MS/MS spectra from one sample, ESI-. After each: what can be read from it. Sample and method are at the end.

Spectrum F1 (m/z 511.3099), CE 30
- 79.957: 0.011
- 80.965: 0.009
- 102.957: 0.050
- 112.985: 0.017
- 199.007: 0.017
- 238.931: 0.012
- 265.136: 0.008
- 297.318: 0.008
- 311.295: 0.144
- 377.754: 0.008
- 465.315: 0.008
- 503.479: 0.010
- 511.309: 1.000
The ion is C28H47O6S-. Class: Steroids and steroid derivatives. This ion alone may not settle the call. (p = 0.92). Eluted at 7.8 min.
Peaks: 80.965: HO3S-; 199.007: C8H7O4S-; 297.318: C20H41O-; 311.295: C20H39O2-; 511.309: C28H47O6S- precursor

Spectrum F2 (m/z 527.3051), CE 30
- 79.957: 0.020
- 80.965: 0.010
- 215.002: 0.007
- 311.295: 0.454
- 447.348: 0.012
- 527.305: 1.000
Likely formula C28H48O7S ([M-H]-, ion C28H47O7S-). (p = 0.91). Eluted at 7.9 min.
Peaks: 311.295: C20H39O2-; 527.305: C28H47O7S- precursor

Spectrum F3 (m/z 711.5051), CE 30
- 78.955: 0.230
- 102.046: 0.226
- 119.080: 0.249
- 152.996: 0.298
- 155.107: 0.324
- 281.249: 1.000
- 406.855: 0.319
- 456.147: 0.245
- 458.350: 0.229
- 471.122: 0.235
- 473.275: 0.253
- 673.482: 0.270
Unassigned. Eluted at 8.1 min.

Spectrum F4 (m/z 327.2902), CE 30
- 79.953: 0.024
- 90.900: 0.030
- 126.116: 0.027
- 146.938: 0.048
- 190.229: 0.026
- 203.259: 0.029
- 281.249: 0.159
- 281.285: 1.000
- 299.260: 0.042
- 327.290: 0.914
The ion is C20H39O3-. Class: Fatty Acyls. (p = 1.00). Eluted at 8.4 min.
Peaks: 281.249: C18H33O2-; 281.285: C19H37O-; 299.260: C18H35O3-; 327.290: C20H39O3- precursor

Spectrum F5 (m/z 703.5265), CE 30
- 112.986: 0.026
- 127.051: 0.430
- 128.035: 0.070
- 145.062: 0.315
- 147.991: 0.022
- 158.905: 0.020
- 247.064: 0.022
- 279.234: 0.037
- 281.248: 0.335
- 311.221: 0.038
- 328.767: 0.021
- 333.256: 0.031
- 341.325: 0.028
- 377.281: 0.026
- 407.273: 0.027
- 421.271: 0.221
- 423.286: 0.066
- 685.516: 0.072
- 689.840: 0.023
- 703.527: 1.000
Tentative composition C41H71N2O7-. (p = 0.66). Eluted at 8.4 min.
Peaks: 127.051: C5H7N2O2-; 128.035: C5H6NO3-; 145.062: C5H9N2O3-; 279.234: C18H31O2-; 281.248: C18H33O2-; 311.221: C18H31O4-; 333.256: C20H33N2O2-; 377.281: C22H37N2O3-; 421.271: C23H37N2O5-; 423.286: C23H39N2O5-; 685.516: C41H69N2O6-; 703.527: C41H71N2O7- precursor

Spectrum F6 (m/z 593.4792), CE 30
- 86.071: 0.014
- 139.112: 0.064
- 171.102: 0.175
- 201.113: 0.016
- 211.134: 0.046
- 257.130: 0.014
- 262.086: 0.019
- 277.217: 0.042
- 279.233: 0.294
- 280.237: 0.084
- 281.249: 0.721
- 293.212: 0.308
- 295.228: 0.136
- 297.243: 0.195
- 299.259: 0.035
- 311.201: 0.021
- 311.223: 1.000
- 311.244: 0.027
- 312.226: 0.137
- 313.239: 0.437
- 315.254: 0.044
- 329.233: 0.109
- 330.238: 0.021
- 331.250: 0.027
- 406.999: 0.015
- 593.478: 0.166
Level 3: related to *OC(CCCCCCCCC)CCCCCCCC(=O)O with * = one 17:1 acyl chain, with +CO2 (+43.9898 Da). Likely C36H66O6, observed as [M-H]-. The link is tentative. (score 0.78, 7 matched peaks). Eluted at 8.5 min.
Peaks: 279.233: C18H31O2-; 281.249: C18H33O2-; 297.243: C18H33O3-; 299.259: C18H35O3-; 311.223: C18H31O4-; 313.239: C18H33O4-; 329.233: C18H33O5-; 593.478: C36H65O6- precursor

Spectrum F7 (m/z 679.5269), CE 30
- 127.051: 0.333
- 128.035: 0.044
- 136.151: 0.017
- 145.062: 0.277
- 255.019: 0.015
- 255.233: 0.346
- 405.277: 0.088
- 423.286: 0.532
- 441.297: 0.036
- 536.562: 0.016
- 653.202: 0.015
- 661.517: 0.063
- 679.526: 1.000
The ion is C39H71N2O7-. Class: Carboxylic acids and derivatives. (p = 0.97). Eluted at 8.5 min.
Peaks: 127.051: C5H7N2O2-; 128.035: C5H6NO3-; 145.062: C5H9N2O3-; 255.233: C16H31O2-; 405.277: C23H37N2O4-; 423.286: C23H39N2O5-; 441.297: C23H41N2O6-; 661.517: C39H69N2O6-; 679.526: C39H71N2O7- precursor

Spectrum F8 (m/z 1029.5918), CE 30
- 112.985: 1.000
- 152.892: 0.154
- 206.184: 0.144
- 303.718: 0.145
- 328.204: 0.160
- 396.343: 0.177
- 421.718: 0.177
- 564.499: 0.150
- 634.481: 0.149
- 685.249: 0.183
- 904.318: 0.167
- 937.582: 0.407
The ion is C58H84F3O12-. This ion alone may not settle the call. (p = 0.95). Eluted at 8.6 min.
Peaks: 112.985: C2F3O2-

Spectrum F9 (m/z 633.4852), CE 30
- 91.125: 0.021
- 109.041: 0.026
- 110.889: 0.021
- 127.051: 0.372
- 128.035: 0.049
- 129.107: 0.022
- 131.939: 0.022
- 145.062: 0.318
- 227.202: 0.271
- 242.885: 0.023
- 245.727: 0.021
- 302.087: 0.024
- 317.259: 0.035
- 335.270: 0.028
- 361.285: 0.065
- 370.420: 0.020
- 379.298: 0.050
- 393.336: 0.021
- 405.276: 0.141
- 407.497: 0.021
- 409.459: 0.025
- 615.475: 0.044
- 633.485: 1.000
The ion is C37H65N2O6-. Class: Carboxylic acids and derivatives. (p = 0.96). Eluted at 8.7 min.
Peaks: 109.041: C5H5N2O-; 127.051: C5H7N2O2-; 128.035: C5H6NO3-; 145.062: C5H9N2O3-; 227.202: C14H27O2-; 317.259: C20H33N2O-; 335.270: C20H35N2O2-; 361.285: C22H37N2O2-; 379.298: C22H39N2O3-; 393.336: C25H45O3-; 405.276: C23H37N2O4-; 615.475: C37H63N2O5-; 633.485: C37H65N2O6- precursor

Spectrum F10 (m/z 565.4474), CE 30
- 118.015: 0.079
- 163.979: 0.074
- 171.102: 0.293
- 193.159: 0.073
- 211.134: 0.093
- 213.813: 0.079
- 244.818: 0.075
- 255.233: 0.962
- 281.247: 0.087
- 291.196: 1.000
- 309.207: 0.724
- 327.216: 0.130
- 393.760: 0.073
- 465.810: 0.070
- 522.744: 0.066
The ion is C34H61O6-. Class: Fatty Acyls. (p = 1.00). Eluted at 8.7 min.
Peaks: 171.102: C9H15O3-; 193.159: C13H21O-; 211.134: C12H19O3-; 255.233: C16H31O2-; 281.247: C18H33O2-; 291.196: C18H27O3-; 309.207: C18H29O4-; 327.216: C18H31O5-

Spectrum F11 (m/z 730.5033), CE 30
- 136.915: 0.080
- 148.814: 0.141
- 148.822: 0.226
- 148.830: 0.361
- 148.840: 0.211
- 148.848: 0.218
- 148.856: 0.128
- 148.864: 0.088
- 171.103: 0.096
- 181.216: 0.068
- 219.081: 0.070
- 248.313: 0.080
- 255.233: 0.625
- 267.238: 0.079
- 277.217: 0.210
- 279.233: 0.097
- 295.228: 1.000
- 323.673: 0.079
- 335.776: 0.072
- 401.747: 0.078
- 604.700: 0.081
[M-H]- of PE 34:2;O, C39H74NO9P. (p = 1.00). Eluted at 8.7 min.
Peaks: 171.103: C9H15O3-; 219.081: C16H11O-; 255.233: C16H31O2-; 277.217: C18H29O2-; 279.233: C18H31O2-; 295.228: C18H31O3-

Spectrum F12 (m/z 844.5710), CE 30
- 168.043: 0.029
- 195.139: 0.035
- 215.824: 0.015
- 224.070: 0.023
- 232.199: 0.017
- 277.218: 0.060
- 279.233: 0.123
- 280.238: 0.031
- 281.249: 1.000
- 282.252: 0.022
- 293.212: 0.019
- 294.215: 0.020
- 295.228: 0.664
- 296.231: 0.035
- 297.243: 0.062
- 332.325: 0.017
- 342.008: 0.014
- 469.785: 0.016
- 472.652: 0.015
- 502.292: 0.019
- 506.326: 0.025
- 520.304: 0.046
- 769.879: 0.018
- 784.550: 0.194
[M+HCOO]- of PC 36:3;O, C44H82NO9P. (p = 0.94). Eluted at 8.8 min.
Peaks: 277.218: C18H29O2-; 279.233: C18H31O2-; 281.249: C18H33O2-; 295.228: C18H31O3-; 297.243: C18H33O3-; 520.304: C25H47NO8P-; 784.550: C43H79NO9P-

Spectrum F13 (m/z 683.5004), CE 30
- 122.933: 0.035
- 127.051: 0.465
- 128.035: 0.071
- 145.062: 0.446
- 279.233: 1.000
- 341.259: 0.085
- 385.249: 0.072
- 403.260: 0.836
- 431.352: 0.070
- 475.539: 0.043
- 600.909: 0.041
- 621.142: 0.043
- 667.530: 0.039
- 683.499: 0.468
The ion is C41H67N2O6-. Class: Carboxylic acids and derivatives. (p = 0.98). Eluted at 8.9 min.
Peaks: 127.051: C5H7N2O2-; 128.035: C5H6NO3-; 145.062: C5H9N2O3-; 279.233: C18H31O2-; 341.259: C22H33N2O-; 385.249: C23H33N2O3-; 403.260: C23H35N2O4-; 431.352: C28H47O3-; 683.499: C41H67N2O6- precursor

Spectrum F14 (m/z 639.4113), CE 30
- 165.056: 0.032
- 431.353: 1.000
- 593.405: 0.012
The ion is C35H59O10-. (p = 0.99). Eluted at 8.9 min.
Peaks: 431.353: C28H47O3-

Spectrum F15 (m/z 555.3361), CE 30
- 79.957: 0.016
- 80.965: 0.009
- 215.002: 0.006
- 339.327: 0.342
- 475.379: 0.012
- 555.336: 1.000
Likely formula C30H52O7S ([M-H]-, ion C30H51O7S-). (p = 0.95). Eluted at 8.9 min.
Peaks: 339.327: C22H43O2-; 555.336: C30H51O7S- precursor

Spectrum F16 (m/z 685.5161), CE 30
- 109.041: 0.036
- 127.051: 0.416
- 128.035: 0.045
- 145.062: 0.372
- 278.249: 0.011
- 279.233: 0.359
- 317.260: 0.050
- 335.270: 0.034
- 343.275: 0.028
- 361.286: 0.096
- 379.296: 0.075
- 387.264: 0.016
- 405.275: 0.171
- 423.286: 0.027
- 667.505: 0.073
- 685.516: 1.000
The ion is C41H69N2O6-. (p = 0.95). Eluted at 8.9 min.
Peaks: 109.041: C5H5N2O-; 127.051: C5H7N2O2-; 128.035: C5H6NO3-; 145.062: C5H9N2O3-; 279.233: C18H31O2-; 317.260: C20H33N2O-; 335.270: C20H35N2O2-; 343.275: C22H35N2O-; 361.286: C22H37N2O2-; 379.296: C22H39N2O3-; 405.275: C23H37N2O4-; 423.286: C23H39N2O5-; 667.505: C41H67N2O5-; 685.516: C41H69N2O6- precursor

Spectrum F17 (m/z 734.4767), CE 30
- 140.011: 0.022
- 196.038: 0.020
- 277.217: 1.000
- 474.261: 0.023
Likely formula C41H70NO8P ([M-H]-, ion C41H69NO8P-). Class: Glycerophospholipids. (p = 0.99). Eluted at 9.2 min.
Peaks: 277.217: C18H29O2-

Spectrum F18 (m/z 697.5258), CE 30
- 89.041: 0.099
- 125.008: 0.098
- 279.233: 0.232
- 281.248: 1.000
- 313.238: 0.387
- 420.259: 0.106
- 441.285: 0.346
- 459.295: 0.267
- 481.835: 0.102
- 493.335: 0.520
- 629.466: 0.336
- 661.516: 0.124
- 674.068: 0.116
No confident match or formula. Eluted at 9.3 min.

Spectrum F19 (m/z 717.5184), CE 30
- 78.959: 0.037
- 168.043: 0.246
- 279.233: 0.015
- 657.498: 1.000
The ion is C38H74N2O8P-. Class: Sphingolipids. (p = 0.97). Eluted at 9.5 min.
Peaks: 168.043: C4H11NO4P-; 657.498: C36H70N2O6P-

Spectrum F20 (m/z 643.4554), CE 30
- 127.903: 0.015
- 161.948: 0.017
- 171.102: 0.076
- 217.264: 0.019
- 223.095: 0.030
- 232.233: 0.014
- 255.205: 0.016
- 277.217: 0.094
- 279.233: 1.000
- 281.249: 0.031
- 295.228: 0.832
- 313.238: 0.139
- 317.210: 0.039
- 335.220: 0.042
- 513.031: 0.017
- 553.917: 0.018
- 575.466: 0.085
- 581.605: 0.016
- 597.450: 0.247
The ion is C37H64NaO7-. Class: Fatty Acyls. This ion alone may not settle the call. (p = 0.98). Eluted at 9.5 min.
Peaks: 171.102: C9H15O3-; 277.217: C18H29O2-; 279.233: C18H31O2-; 295.228: C18H31O3-; 313.238: C18H33O4-; 335.220: C18H32NaO4-; 597.450: C36H62NaO5-

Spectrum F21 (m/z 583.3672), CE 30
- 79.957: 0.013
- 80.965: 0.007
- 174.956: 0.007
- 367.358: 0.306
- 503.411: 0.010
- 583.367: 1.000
Likely formula C32H56O7S ([M-H]-, ion C32H55O7S-). (p = 0.92). Eluted at 9.7 min.
Peaks: 367.358: C24H47O2-; 583.367: C32H55O7S- precursor
Chance of each structure for C32H56O7S [M-H]-: CCCCCCCCCCCCCCCCCCCCCCCC(=O)OCCc1ccc(O)c(OS(=O)(=O)O)c1 (in silico), p=0.11; CCCCCCCCCCCCCCCCCCCCCCCC(=O)OCCc1ccc(OS(=O)(=O)O)c(O)c1 (in silico), p=0.03; something else, p=0.86

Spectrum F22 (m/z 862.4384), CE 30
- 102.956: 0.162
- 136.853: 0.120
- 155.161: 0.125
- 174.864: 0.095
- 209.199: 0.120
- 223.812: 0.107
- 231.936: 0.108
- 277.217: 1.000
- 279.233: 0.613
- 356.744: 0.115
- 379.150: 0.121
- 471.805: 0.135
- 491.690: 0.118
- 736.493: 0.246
Not annotated. Eluted at 9.8 min.

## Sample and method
Sample origin: Helicoverpa armigera
Acquired on: Thermo Fusion Tribrid Orbitrap
Material: whole larvae
Time: early response (0.5-6 h)
Treatment: artificial diet (control)
Method: negative mode
Medium: artificial diet
Run details: chromatography: Reversed phase; ACQUITY UPLC HSS T3 (100 x 2.1mm,1.8um)
Project: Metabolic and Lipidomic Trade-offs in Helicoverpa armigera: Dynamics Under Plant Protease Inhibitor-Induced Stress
